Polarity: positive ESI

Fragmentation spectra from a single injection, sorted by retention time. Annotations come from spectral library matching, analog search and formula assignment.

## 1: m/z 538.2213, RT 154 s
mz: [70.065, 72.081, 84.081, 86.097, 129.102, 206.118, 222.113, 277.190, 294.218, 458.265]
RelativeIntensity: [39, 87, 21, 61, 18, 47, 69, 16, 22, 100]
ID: Ion C25H36N3O8S+, likely [M+H]+ of C25H35N3O8S; structure open. Confidence 0.91.
Annotated peaks: m/z 70.065 C4H8N+; m/z 72.081 C4H10N+; m/z 84.081 C5H10N+; m/z 86.097 C5H12N+; m/z 129.102 C6H13N2O+; m/z 206.118 C12H16NO2+; m/z 222.113 C12H16NO3+; m/z 277.190 C16H25N2O2+; m/z 294.218 C16H28N3O2+; m/z 458.265 C25H36N3O5+

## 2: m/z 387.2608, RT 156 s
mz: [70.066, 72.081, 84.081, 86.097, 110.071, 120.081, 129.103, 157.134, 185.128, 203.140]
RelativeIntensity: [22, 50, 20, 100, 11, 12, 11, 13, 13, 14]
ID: Ion C18H35N4O5+, likely [M+H]+ of C18H34N4O5; structure open. Likely class: Polypeptides. Confidence 0.95.
Structure candidates for C18H34N4O5 [M+H]+, most likely first: CCC(C)C(NC(=O)C(NC(=O)C(NC(=O)CN)C(C)C)C(C)C)C(=O)O (in silico): 0.08; CC(C)CC(NC(=O)C(NC(=O)C(NC(=O)CN)C(C)C)C(C)C)C(=O)O (in silico): 0.03; something else: 0.89
Annotated peaks: m/z 70.066 C4H8N+; m/z 72.081 C4H10N+; m/z 84.081 C5H10N+; m/z 86.097 C5H12N+; m/z 110.071 C5H8N3+; m/z 120.081 C8H10N+; m/z 129.103 C6H13N2O+; m/z 157.134 C8H17N2O+; m/z 185.128 C9H17N2O2+; m/z 203.140 C9H19N2O3+

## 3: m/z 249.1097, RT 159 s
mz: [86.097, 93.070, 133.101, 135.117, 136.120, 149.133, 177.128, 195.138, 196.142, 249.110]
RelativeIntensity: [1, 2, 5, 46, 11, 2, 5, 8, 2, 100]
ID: The ion is C12H18NaO4+. This ion alone may not settle the call. Confidence 0.98.
Annotated peaks: m/z 93.070 C7H9+; m/z 133.101 C10H13+; m/z 135.117 C10H15+; m/z 249.110 C12H18NaO4+ precursor

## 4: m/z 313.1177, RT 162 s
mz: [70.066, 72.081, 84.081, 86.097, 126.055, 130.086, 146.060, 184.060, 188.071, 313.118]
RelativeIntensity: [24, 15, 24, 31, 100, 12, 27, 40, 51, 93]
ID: Ion C17H17N2O4+, likely [M+H]+ of C17H16N2O4; structure open. Confidence 0.96.
Structure candidates for C17H16N2O4 [M+H]+, most likely first: Calipyridone C, Cc1cc(O)cc(=O)n1C(Cc1c[nH]c2ccccc12)C(=O)O: 0.50; 2-(2,6-dihydroxyanilino)-3-(1H-indol-3-yl)propanoic acid, O=C(O)C(Cc1c[nH]c2ccccc12)Nc1c(O)cccc1O: 0.03; something else: 0.47
Annotated peaks: m/z 70.066 C4H8N+; m/z 72.081 C4H10N+; m/z 84.081 C5H10N+; m/z 126.055 C6H8NO2+; m/z 146.060 C9H8NO+; m/z 184.060 C8H10NO4+; m/z 188.071 C11H10NO2+; m/z 313.118 C17H17N2O4+ precursor

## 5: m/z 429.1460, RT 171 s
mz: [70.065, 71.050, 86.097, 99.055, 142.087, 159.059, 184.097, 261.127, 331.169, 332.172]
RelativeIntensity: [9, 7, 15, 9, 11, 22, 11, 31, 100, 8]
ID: Ion C15H30N2O8PS+, likely [M+H]+ of C15H29N2O8PS; structure open. Likely class: Carboxylic acids and derivatives. Confidence 0.96.
Structure candidates for C15H29N2O8PS [M+H]+, most likely first: butanoyl-4'-phosphopantetheine, CCCC(=O)SCCNC(=O)CCNC(=O)C(O)C(C)(C)COP(=O)(O)O: 0.48; something else: 0.52
Annotated peaks: m/z 70.065 C4H8N+; m/z 71.050 C4H7O+; m/z 86.097 C5H12N+; m/z 99.055 C4H7N2O+; m/z 142.087 C7H12NO2+; m/z 159.059 C6H11N2OS+; m/z 184.097 C9H14NO3+; m/z 261.127 C11H21N2O3S+; m/z 331.169 C15H27N2O4S+

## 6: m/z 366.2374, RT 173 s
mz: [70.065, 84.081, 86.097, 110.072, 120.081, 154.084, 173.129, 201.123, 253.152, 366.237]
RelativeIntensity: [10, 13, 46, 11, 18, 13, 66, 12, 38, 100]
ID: Ion C17H33N3NaO4+, likely [M+Na]+ of C17H33N3O4; structure open. Confidence 0.97.
Annotated peaks: m/z 70.065 C4H8N+; m/z 84.081 C5H10N+; m/z 86.097 C5H12N+; m/z 110.072 C5H8N3+; m/z 120.081 C8H10N+; m/z 154.084 C6H13NNaO2+; m/z 173.129 C8H17N2O2+; m/z 201.123 C9H17N2O3+; m/z 253.152 C11H22N2NaO3+; m/z 366.237 C17H33N3NaO4+ precursor

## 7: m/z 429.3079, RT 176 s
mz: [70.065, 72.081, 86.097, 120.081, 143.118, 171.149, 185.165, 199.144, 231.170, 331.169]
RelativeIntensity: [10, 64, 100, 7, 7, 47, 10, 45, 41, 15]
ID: Ion C21H41N4O5+, likely [M+H]+ of C21H40N4O5; structure open. Confidence 0.98.
Structure candidates for C21H40N4O5 [M+H]+, most likely first: CC(C)CC(NC(=O)C(NC(=O)C(N)C(C)C)C(C)C)C(=O)NC(C(=O)O)C(C)C (in silico): 0.09; CCC(C)C(NC(=O)C(NC(=O)C(N)C(C)C)C(C)C)C(=O)NC(C(=O)O)C(C)C (in silico): 0.03; something else: 0.88
Annotated peaks: m/z 70.065 C4H8N+; m/z 72.081 C4H10N+; m/z 86.097 C5H12N+; m/z 120.081 C8H10N+; m/z 143.118 C7H15N2O+; m/z 171.149 C9H19N2O+; m/z 185.165 C10H21N2O+; m/z 199.144 C10H19N2O2+; m/z 231.170 C11H23N2O3+

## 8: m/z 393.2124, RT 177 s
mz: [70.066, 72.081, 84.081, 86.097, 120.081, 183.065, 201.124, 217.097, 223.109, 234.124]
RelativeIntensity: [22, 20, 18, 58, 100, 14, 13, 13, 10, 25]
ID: Ion C19H29N4O5+, likely [M+H]+ of C19H28N4O5; structure open. Likely class: Polypeptides. Confidence 0.97.
Annotated peaks: m/z 70.066 C4H8N+; m/z 72.081 C4H10N+; m/z 84.081 C5H10N+; m/z 86.097 C5H12N+; m/z 120.081 C8H10N+; m/z 183.065 C9H11O4+; m/z 201.124 C9H17N2O3+; m/z 217.097 C12H13N2O2+; m/z 223.109 C11H15N2O3+; m/z 234.124 C12H16N3O2+

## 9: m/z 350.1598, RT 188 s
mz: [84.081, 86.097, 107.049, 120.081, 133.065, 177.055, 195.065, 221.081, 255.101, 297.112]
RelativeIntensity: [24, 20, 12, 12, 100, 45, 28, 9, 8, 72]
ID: The ion is C18H24NO6+. Confidence 1.00.
Annotated peaks: m/z 107.049 C7H7O+; m/z 133.065 C9H9O+; m/z 177.055 C10H9O3+; m/z 195.065 C10H11O4+; m/z 221.081 C12H13O4+; m/z 255.101 C16H15O3+; m/z 297.112 C18H17O4+

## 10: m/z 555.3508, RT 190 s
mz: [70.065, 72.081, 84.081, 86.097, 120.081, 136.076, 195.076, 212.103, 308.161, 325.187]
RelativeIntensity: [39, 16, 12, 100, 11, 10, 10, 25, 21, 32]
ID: Ion C26H47N6O7+, likely [M+H]+ of C26H46N6O7; structure open. Confidence 0.94.
Annotated peaks: m/z 70.065 C4H8N+; m/z 72.081 C4H10N+; m/z 84.081 C5H10N+; m/z 86.097 C5H12N+; m/z 120.081 C8H10N+; m/z 136.076 C8H10NO+; m/z 195.076 C9H11N2O3+; m/z 212.103 C9H14N3O3+; m/z 308.161 C15H22N3O4+; m/z 325.187 C15H25N4O4+

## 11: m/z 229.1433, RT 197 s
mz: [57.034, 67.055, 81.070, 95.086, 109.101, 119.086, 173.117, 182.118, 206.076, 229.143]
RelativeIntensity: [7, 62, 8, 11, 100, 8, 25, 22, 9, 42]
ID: Ion C12H21O4+, likely [M+H]+ of C12H20O4; structure open. Confidence 0.96.
Annotated peaks: m/z 57.034 C3H5O+; m/z 67.055 C5H7+; m/z 81.070 C6H9+; m/z 95.086 C7H11+; m/z 109.101 C8H13+; m/z 119.086 C9H11+; m/z 173.117 C9H17O3+; m/z 229.143 C12H21O4+ precursor

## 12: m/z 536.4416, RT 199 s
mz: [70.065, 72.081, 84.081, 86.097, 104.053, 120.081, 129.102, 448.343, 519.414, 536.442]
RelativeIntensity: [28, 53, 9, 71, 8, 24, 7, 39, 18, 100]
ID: The ion is C31H58N3O4+. Confidence 0.99.
Annotated peaks: m/z 70.065 C4H8N+; m/z 72.081 C4H10N+; m/z 84.081 C5H10N+; m/z 86.097 C5H12N+; m/z 120.081 C8H10N+; m/z 129.102 C6H13N2O+; m/z 448.343 C27H46NO4+; m/z 519.414 C31H55N2O4+; m/z 536.442 C31H58N3O4+ precursor

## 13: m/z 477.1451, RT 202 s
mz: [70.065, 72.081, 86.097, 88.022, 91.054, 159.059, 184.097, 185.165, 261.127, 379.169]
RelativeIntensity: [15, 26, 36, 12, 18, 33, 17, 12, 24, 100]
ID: Ion C19H30N2O8PS+, likely [M+H]+ of C19H29N2O8PS; structure open. Likely class: Carboxylic acids and derivatives. Confidence 0.97.
Structure candidates for C19H29N2O8PS [M+H]+, most likely first: CC(C)(COP(=O)(O)O)C(O)C(=O)NCCC(=O)NCCSC(=O)Cc1ccccc1 (in silico): 0.22; something else: 0.78
Annotated peaks: m/z 70.065 C4H8N+; m/z 72.081 C4H10N+; m/z 86.097 C5H12N+; m/z 88.022 C3H6NS+; m/z 91.054 C7H7+; m/z 159.059 C6H11N2OS+; m/z 184.097 C9H14NO3+; m/z 185.165 C10H21N2O+; m/z 379.169 C19H27N2O4S+

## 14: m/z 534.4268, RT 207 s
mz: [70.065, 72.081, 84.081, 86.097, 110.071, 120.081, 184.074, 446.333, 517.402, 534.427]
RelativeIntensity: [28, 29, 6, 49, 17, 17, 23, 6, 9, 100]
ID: Precursor ion composition C31H56N3O4+; no structure assigned.
Annotated peaks: m/z 70.065 C4H8N+; m/z 72.081 C4H10N+; m/z 84.081 C5H10N+; m/z 86.097 C5H12N+; m/z 110.071 C5H8N3+; m/z 120.081 C8H10N+; m/z 184.074 C9H12O4+•; m/z 517.402 C31H53N2O4+; m/z 534.427 C31H56N3O4+ precursor

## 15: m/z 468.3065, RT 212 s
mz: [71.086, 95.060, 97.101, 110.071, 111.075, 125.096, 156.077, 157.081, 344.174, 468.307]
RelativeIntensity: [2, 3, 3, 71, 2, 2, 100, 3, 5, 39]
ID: Ion C24H42N3O6+, likely [M+H]+ of C24H41N3O6; structure open. Confidence 0.96.
Annotated peaks: m/z 110.071 C5H8N3+; m/z 156.077 C6H10N3O2+; m/z 468.307 C24H42N3O6+ precursor

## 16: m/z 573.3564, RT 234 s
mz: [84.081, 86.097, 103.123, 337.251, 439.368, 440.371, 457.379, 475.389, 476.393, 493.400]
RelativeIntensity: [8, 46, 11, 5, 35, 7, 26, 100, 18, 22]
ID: Ion C29H53N2O7S+, likely [M+H]+ of C29H52N2O7S; structure open. Likely class: Steroids and steroid derivatives. Confidence 0.95.
Structure candidates for C29H52N2O7S [M+H]+, most likely first: CC(CCC(=O)NCCCCCN)C1CCC2C3C(O)CC4CC(OS(=O)(=O)O)CCC4(C)C3CC(O)C12C (in silico): 0.17; CC(CCC(=O)NCCCCCN)C1CCC2C3C(O)CC4CC(O)CCC4(C)C3CC(OS(=O)(=O)O)C12C (in silico): 0.03; something else: 0.80
Annotated peaks: m/z 84.081 C5H10N+; m/z 86.097 C5H12N+; m/z 103.123 C5H15N2+; m/z 337.251 C16H37N2O3S+; m/z 475.389 C29H51N2O3+; m/z 493.400 C29H53N2O4+

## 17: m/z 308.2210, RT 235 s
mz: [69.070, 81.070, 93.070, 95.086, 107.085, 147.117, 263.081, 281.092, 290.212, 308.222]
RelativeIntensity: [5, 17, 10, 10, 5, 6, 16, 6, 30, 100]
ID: The ion is C18H30NO3+. Confidence 0.99.
Annotated peaks: m/z 69.070 C5H9+; m/z 81.070 C6H9+; m/z 93.070 C7H9+; m/z 95.086 C7H11+; m/z 107.085 C8H11+; m/z 147.117 C11H15+; m/z 290.212 C18H28NO2+; m/z 308.222 C18H30NO3+ precursor

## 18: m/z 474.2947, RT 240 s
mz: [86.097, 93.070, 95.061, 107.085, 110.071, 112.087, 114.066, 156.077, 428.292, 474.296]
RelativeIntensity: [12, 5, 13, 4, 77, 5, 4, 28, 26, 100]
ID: The ion is C26H40N3O5+. Confidence 0.97.
Annotated peaks: m/z 86.097 C5H12N+; m/z 93.070 C7H9+; m/z 95.061 C5H7N2+; m/z 107.085 C8H11+; m/z 110.071 C5H8N3+; m/z 112.087 C5H10N3+; m/z 114.066 C4H8N3O+; m/z 156.077 C6H10N3O2+; m/z 428.292 C25H38N3O3+; m/z 474.296 C26H40N3O5+ precursor

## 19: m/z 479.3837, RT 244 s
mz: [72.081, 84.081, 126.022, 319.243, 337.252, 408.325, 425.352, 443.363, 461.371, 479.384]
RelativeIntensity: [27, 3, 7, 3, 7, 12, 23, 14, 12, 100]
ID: Tentative: Putrescine-CA (C28H50N2O4, [M+H]+), CC(CCC(=O)NCCCCN)C1CCC2C3C(O)CC4CC(O)CCC4(C)C3CC(O)C12C, or a close isomer.
Annotated peaks: m/z 72.081 C4H10N+; m/z 408.325 C28H42NO+; m/z 425.352 C28H45N2O+; m/z 443.363 C28H47N2O2+; m/z 461.371 C28H49N2O3+; m/z 479.384 C28H51N2O4+ precursor

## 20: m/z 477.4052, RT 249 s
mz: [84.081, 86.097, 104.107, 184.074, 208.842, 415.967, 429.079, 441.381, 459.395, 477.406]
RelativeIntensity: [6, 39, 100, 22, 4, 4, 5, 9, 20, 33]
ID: The ion is C29H53N2O3+. Confidence 0.98.
Annotated peaks: m/z 84.081 C5H10N+; m/z 86.097 C5H12N+; m/z 104.107 C5H14NO+; m/z 459.395 C29H51N2O2+; m/z 477.406 C29H53N2O3+ precursor

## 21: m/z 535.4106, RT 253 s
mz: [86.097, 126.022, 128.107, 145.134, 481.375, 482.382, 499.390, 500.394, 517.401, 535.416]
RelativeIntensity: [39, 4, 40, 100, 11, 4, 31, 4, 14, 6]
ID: Ion C31H55N2O5+, likely [M+H]+ of C31H54N2O5; structure open. Likely class: Steroids and steroid derivatives. Confidence 0.96.
Structure candidates for C31H54N2O5 [M+H]+, most likely first: CC(=O)NCCCCCNC(=O)CCC(C)C1CCC2C3C(O)C(O)C4CC(O)CCC4(C)C3CCC12C (in silico): 0.20; something else: 0.80
Annotated peaks: m/z 86.097 C5H12N+; m/z 128.107 C7H14NO+; m/z 145.134 C7H17N2O+; m/z 481.375 C28H51NO5+•; m/z 499.390 C31H51N2O3+; m/z 517.401 C31H53N2O4+; m/z 535.416 C31H55N2O5+ precursor

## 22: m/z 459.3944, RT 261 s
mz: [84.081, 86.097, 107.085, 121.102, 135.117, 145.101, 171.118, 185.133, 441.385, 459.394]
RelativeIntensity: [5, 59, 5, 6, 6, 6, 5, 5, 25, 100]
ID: The ion is C29H51N2O2+. Likely class: Steroids and steroid derivatives. Confidence 0.95.
Annotated peaks: m/z 84.081 C5H10N+; m/z 86.097 C5H12N+; m/z 107.085 C8H11+; m/z 121.102 C9H13+; m/z 135.117 C10H15+; m/z 145.101 C11H13+; m/z 185.133 C14H17+; m/z 441.385 C29H49N2O+; m/z 459.394 C29H51N2O2+ precursor

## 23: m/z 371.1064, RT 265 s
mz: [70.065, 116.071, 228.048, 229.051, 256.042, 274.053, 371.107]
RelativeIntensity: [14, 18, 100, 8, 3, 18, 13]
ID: The ion is C19H19N2O4S+. Likely class: Carboxylic acids and derivatives. Confidence 0.97.
Annotated peaks: m/z 70.065 C4H8N+; m/z 116.071 C5H10NO2+; m/z 228.048 C13H10NOS+; m/z 274.053 C14H12NO3S+; m/z 371.107 C19H19N2O4S+ precursor

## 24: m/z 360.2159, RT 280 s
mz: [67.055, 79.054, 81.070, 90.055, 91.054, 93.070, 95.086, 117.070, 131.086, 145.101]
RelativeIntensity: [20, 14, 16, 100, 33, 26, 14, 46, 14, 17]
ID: The ion is C21H30NO4+. Likely class: Carboxylic acids and derivatives. Confidence 0.96.
Annotated peaks: m/z 67.055 C5H7+; m/z 79.054 C6H7+; m/z 81.070 C6H9+; m/z 90.055 C3H8NO2+; m/z 91.054 C7H7+; m/z 93.070 C7H9+; m/z 95.086 C7H11+; m/z 117.070 C9H9+; m/z 131.086 C10H11+; m/z 145.101 C11H13+

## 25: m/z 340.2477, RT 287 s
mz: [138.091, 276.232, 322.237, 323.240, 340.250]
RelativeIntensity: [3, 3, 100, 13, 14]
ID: Ion C19H34NO4+, likely [M+H]+ of C19H33NO4; structure open. Confidence 0.90.
Annotated peaks: m/z 322.237 C19H32NO3+; m/z 340.250 C19H34NO4+ precursor

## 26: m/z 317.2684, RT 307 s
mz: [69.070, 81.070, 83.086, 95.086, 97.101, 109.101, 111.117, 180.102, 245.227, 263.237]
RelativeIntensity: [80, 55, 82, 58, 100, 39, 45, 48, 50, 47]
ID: Ion C18H37O4+, likely [M+H]+ of C18H36O4; structure open. Likely class: Fatty Acyls. Confidence 0.97.
Annotated peaks: m/z 69.070 C5H9+; m/z 81.070 C6H9+; m/z 83.086 C6H11+; m/z 95.086 C7H11+; m/z 97.101 C7H13+; m/z 109.101 C8H13+; m/z 111.117 C8H15+; m/z 245.227 C18H29+; m/z 263.237 C18H31O+

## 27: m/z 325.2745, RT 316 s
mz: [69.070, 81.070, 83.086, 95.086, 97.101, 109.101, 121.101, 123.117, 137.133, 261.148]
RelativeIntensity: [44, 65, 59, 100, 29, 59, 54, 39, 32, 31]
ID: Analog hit: FA 16:1 | [M+H]+ | delta +70.0419 | +C4H6O. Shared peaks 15, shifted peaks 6. So [M+H]+ of C20H36O3. The formula is firmer than the structure.
Annotated peaks: m/z 69.070 C5H9+; m/z 81.070 C6H9+; m/z 83.086 C6H11+; m/z 95.086 C7H11+; m/z 97.101 C7H13+; m/z 109.101 C8H13+; m/z 121.101 C9H13+; m/z 123.117 C9H15+; m/z 137.133 C10H17+

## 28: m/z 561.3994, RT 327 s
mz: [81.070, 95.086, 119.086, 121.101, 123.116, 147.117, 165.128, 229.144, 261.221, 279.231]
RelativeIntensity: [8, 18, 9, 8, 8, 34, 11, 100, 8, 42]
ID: Ion C30H57O9+, likely [M+H]+ of C30H56O9; structure open. Confidence 0.92.
Annotated peaks: m/z 81.070 C6H9+; m/z 95.086 C7H11+; m/z 119.086 C9H11+; m/z 121.101 C9H13+; m/z 123.116 C9H15+; m/z 147.117 C11H15+; m/z 165.128 C11H17O+; m/z 229.144 C12H21O4+; m/z 261.221 C18H29O+; m/z 279.231 C18H31O2+

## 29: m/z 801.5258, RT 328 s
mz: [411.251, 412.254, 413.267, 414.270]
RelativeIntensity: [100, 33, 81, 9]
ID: No annotation.

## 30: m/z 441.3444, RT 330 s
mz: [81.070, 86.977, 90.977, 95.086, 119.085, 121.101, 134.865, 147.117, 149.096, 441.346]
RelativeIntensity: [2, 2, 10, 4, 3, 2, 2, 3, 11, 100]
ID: The ion is C26H46N2NaO2+. This ion alone may not settle the call. Confidence 0.96.
Annotated peaks: m/z 81.070 C6H9+; m/z 95.086 C7H11+; m/z 119.085 C9H11+; m/z 121.101 C9H13+; m/z 147.117 C11H15+; m/z 149.096 C10H13O+; m/z 441.346 C26H46N2NaO2+ precursor

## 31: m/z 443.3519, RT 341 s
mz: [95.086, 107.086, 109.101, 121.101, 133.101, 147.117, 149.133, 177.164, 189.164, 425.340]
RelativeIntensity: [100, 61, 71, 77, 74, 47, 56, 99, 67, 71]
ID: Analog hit: Soyaspongenol C | CC1(C)C=CC2(C)CCC3(C)C(=CCC4C5(C)CCC(O)C(C)(CO)C5CCC43C)C2C1 | [M+H]+ | delta +1.9793 | +O -CH2. 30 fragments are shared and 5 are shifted. So [M+H]+ of C29H46O3. The formula is firmer than the structure.
Annotated peaks: m/z 95.086 C7H11+; m/z 107.086 C8H11+; m/z 109.101 C8H13+; m/z 121.101 C9H13+; m/z 133.101 C10H13+; m/z 147.117 C11H15+; m/z 149.133 C11H17+; m/z 177.164 C13H21+; m/z 189.164 C14H21+; m/z 425.340 C29H45O2+

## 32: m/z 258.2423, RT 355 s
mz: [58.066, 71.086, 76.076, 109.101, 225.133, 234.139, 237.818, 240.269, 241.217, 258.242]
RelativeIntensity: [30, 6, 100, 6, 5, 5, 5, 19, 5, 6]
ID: Ion C15H32NO2+, likely [M+H]+ of C15H31NO2; structure open. Likely class: Fatty Acyls. Confidence 0.95.
Structure candidates for C15H31NO2 [M+H]+, most likely first: Lauric isopropanolamide, CCCCCCCCCCCC(=O)NCC(C)O: 0.30; N-(3-hydroxypropyl)dodecanamide, CCCCCCCCCCCC(=O)NCCCO: 0.03; something else: 0.67
Annotated peaks: m/z 58.066 C3H8N+; m/z 71.086 C5H11+; m/z 76.076 C3H10NO+; m/z 109.101 C8H13+; m/z 241.217 C15H29O2+; m/z 258.242 C15H32NO2+ precursor

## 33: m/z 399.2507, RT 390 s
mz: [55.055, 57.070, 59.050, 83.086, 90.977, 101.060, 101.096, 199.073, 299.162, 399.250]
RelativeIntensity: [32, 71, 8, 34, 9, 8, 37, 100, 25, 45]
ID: The ion is C18H40O7P+. Likely class: Organic phosphoric acids and derivatives. Confidence 1.00.
Annotated peaks: m/z 55.055 C4H7+; m/z 57.070 C4H9+; m/z 59.050 C3H7O+; m/z 83.086 C6H11+; m/z 101.060 C5H9O2+; m/z 101.096 C6H13O+; m/z 199.073 C6H16O5P+; m/z 299.162 C12H28O6P+; m/z 399.250 C18H40O7P+ precursor

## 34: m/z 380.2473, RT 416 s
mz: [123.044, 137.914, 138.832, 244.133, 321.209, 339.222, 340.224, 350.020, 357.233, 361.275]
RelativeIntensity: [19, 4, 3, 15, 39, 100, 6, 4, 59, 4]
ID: No annotation.

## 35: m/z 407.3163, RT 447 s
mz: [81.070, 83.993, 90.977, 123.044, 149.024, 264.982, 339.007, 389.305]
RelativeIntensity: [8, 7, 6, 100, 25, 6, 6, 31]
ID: Ion C25H43O4+, likely [M+H]+ of C25H42O4; structure open. Confidence 0.95.
Annotated peaks: m/z 81.070 C6H9+; m/z 123.044 C7H7O2+; m/z 149.024 C8H5O3+; m/z 389.305 C25H41O3+
